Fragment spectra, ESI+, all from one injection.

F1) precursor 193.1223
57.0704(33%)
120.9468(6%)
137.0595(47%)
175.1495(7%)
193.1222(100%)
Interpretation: C12H17O2+; most likely C12H16O2 as [M+H]+. No structure assigned. Retention time: 4.2 min.
Fragment ions: 57.0704 C4H9+ (loss of C8H8O2); 137.0595 C8H9O2+ (loss of C4H8); 193.1222 C12H17O2+ precursor
Structure candidates for C12H16O2 [M+H]+, most likely first: 1-(5-tert-butyl-2-hydroxyphenyl)ethanone, CC(=O)c1cc(C(C)(C)C)ccc1O (0.29); 1-(3-tert-butyl-4-hydroxyphenyl)ethanone, CC(=O)c1ccc(O)c(C(C)(C)C)c1 (0.04); none of these (0.67)

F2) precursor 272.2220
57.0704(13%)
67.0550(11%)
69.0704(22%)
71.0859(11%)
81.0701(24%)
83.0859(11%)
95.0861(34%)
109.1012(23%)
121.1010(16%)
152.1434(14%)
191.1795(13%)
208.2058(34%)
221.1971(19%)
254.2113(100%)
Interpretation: C15H30NO3+; most likely C15H29NO3 as [M+H]+. No structure assigned. Retention time: 4.4 min.
Fragment ions: 57.0704 C4H9+; 67.0550 C5H7+; 69.0704 C5H9+; 71.0859 C5H11+; 81.0701 C6H9+ (loss of C9H21NO3); 83.0859 C6H11+ (loss of C9H19NO3); 95.0861 C7H11+ (loss of C8H19NO3); 109.1012 C8H13+ (loss of C7H17NO3); 121.1010 C9H13+ (loss of C6H17NO3); 152.1434 C10H18N+ (loss of C5H12O3); 191.1795 C14H23+ (loss of CH7NO3); 208.2058 C14H26N+ (loss of CH2O2 + H2O); 254.2113 C15H28NO2+ (loss of H2O)
Structure candidates for C15H29NO3 [M+H]+, most likely first: 15-amino-15-oxopentadecanoic acid, NC(=O)CCCCCCCCCCCCCC(=O)O (in silico) (0.16); none of these (0.84)

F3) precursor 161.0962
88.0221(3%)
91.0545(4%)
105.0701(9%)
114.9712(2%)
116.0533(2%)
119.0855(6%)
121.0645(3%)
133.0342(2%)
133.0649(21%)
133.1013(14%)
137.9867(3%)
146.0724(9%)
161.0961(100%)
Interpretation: Ion formula C11H13O+; adduct and structure open. Retention time: 4.4 min.
Fragment ions: 91.0545 C7H7+ (loss of C4H6O); 105.0701 C8H9+ (loss of C3H4O); 119.0855 C9H11+ (loss of C2H2O); 121.0645 C8H9O+ (loss of C3H4); 133.0649 C9H9O+ (loss of C2H4); 133.1013 C10H13+ (loss of CO); 146.0724 C10H10O+•; 161.0961 C11H13O+ precursor

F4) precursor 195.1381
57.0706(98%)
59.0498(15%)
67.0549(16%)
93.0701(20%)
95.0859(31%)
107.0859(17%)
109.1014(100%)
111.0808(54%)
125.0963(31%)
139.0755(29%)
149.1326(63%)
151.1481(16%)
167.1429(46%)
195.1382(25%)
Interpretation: Ion formula C12H19O2+; adduct and structure open. Retention time: 4.5 min.
Fragment ions: 57.0706 C4H9+ (loss of C8H10O2); 59.0498 C3H7O+ (loss of C9H12O); 67.0549 C5H7+ (loss of C7H12O2); 93.0701 C7H9+ (loss of C5H10O2); 95.0859 C7H11+ (loss of C5H8O2); 107.0859 C8H11+ (loss of C4H8O2); 109.1014 C8H13+ (loss of C4H6O2); 111.0808 C7H11O+ (loss of C5H8O); 125.0963 C8H13O+ (loss of C4H6O); 139.0755 C8H11O2+ (loss of C4H8); 149.1326 C11H17+ (loss of CH2O2); 151.1481 C11H19+ (loss of CO2); 167.1429 C11H19O+ (loss of CO); 195.1382 C12H19O2+ precursor

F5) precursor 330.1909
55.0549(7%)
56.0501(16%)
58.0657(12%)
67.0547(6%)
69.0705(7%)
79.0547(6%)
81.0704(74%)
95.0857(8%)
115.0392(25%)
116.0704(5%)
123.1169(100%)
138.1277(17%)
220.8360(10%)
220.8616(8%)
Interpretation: C16H28NO6+; most likely C16H27NO6 as [M+H]+. No structure assigned. Likely class: Fatty Acyls. Retention time: 4.6 min.
Fragment ions: 55.0549 C4H7+; 56.0501 C3H6N+; 58.0657 C3H8N+; 67.0547 C5H7+; 69.0705 C5H9+; 79.0547 C6H7+; 81.0704 C6H9+; 95.0857 C7H11+; 115.0392 C5H7O3+; 116.0704 C5H10NO2+; 123.1169 C9H15+; 138.1277 C9H16N+ (loss of C7H12O6)

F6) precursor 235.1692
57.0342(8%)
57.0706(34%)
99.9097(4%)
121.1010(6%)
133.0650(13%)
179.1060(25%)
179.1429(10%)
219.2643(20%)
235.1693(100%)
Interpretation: C15H23O2+; most likely C15H22O2 as [M+H]+. No structure assigned. Retention time: 4.6 min.
Fragment ions: 57.0342 C3H5O+ (loss of C12H18O); 57.0706 C4H9+ (loss of C11H14O2); 121.1010 C9H13+ (loss of C6H10O2); 133.0650 C9H9O+ (loss of C6H14O); 179.1429 C12H19O+ (loss of C3H4O); 235.1693 C15H23O2+ precursor
Structure candidates for C15H22O2 [M+H]+, most likely first: 3,5-Ditert-butyl-4-hydroxybenzaldehyde, CC(C)(C)c1cc(C=O)cc(C(C)(C)C)c1O (0.30); CCc1ccc(C(=O)OC(CC)C(C)C)cc1 (0.07); none of these (0.63)

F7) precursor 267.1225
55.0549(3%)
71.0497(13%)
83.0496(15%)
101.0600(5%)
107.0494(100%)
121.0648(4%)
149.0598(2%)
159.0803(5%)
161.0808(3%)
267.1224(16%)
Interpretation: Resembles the [M+H-H2O]+ spectrum of Phomopsolid B (CC=C(C)C(=O)OC1C=CC(=O)OC1C=CC(O)C(C)O, m/z 279.1227); the precursor differs by -C. That gives C14H19O5+. Treat the relationship as a lead only. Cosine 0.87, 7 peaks. Retention time: 4.6 min.
Fragment ions: 55.0549 C4H7+; 71.0497 C4H7O+ (loss of C10H12O4); 83.0496 C5H7O+ (loss of C9H12O4); 101.0600 C5H9O2+ (loss of C9H10O3); 107.0494 C7H7O+ (loss of C7H12O4); 121.0648 C8H9O+ (loss of C6H10O4); 149.0598 C9H9O2+ (loss of C5H10O3); 267.1224 C14H19O5+ precursor

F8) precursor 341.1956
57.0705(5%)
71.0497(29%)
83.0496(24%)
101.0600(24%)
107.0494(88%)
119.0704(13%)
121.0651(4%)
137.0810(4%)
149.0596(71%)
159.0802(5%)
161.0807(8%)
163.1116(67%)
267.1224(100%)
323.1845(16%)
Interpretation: C18H29O6+; most likely C18H28O6 as [M+H]+. No structure assigned. Likely class: Benzene and substituted derivatives. Retention time: 4.6 min.
Fragment ions: 57.0705 C4H9+; 71.0497 C4H7O+; 83.0496 C5H7O+; 101.0600 C5H9O2+; 107.0494 C7H7O+; 119.0704 C5H11O3+; 149.0596 C9H9O2+ (loss of C9H20O4); 159.0802 C11H11O+ (loss of C7H18O5); 161.0807 C7H13O4+ (loss of C11H16O2); 163.1116 C11H15O+ (loss of C7H14O5); 267.1224 C14H19O5+ (loss of C4H10O)
Structure candidates for C18H28O6 [M+H]+, most likely first: CC(C)(C)c1cc(CCC(=O)OCC(CO)(CO)CO)ccc1O (in silico) (0.21); none of these (0.79)

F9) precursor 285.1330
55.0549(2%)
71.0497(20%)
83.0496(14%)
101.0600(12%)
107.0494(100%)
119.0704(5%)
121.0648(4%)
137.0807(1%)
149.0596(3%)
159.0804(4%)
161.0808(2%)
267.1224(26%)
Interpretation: C14H21O6+; most likely C14H20O6 as [M+H]+. No structure assigned. Likely class: Fatty Acyls. Retention time: 4.6 min.
Fragment ions: 71.0497 C4H7O+; 83.0496 C5H7O+; 101.0600 C5H9O2+ (loss of C9H12O4); 107.0494 C7H7O+ (loss of C7H14O5); 119.0704 C5H11O3+ (loss of C9H10O3); 121.0648 C8H9O+ (loss of C6H12O5); 267.1224 C14H19O5+ (loss of H2O)
Structure candidates for C14H20O6 [M+H]+, most likely first: O=C(CCc1ccc(O)cc1)OCC(CO)(CO)CO (in silico) (0.18); none of these (0.82)

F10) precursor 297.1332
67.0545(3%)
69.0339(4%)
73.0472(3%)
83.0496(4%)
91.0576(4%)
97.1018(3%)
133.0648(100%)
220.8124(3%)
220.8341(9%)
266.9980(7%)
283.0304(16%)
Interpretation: C15H21O6+; most likely C15H20O6 as [M+H]+. No structure assigned. Likely class: Benzene and substituted derivatives. Retention time: 4.6 min.
Fragment ions: 133.0648 C9H9O+ (loss of C6H12O5)

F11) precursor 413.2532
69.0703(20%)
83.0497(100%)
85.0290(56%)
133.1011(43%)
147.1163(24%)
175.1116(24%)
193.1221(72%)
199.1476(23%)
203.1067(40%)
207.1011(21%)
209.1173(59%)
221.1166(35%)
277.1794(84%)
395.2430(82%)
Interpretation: C22H37O7+; most likely C22H36O7 as [M+H]+. No structure assigned. Retention time: 4.7 min.
Fragment ions: 69.0703 C5H9+; 83.0497 C5H7O+; 85.0290 C4H5O2+; 133.1011 C10H13+; 147.1163 C11H15+; 175.1116 C12H15O+; 193.1221 C12H17O2+; 199.1476 C15H19+; 203.1067 C13H15O2+; 207.1011 C12H15O3+; 209.1173 C12H17O3+; 277.1794 C17H25O3+ (loss of C5H12O4); 395.2430 C22H35O6+ (loss of H2O)

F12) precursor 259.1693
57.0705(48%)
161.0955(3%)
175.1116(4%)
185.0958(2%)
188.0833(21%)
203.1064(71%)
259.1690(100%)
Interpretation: Ion formula C17H23O2+; adduct and structure open. Retention time: 4.7 min.
Fragment ions: 57.0705 C4H9+; 161.0955 C11H13O+ (loss of C6H10O); 175.1116 C12H15O+ (loss of C5H8O); 188.0833 C12H12O2+•; 203.1064 C13H15O2+ (loss of C4H8); 259.1690 C17H23O2+ precursor

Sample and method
Sample origin: Escherichia coli
MS platform: Q Exactive HF
Extract: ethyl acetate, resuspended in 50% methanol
Strain: BW25113
Treatment: no protein control
Genotype: wild type
Material: cell extract
Project: V28 4 Cell Extracts of Synechococcus delta cutA and E. coli BW25113 WT after incubation with E. coli CutA
Keywords: Pulldown, CutA
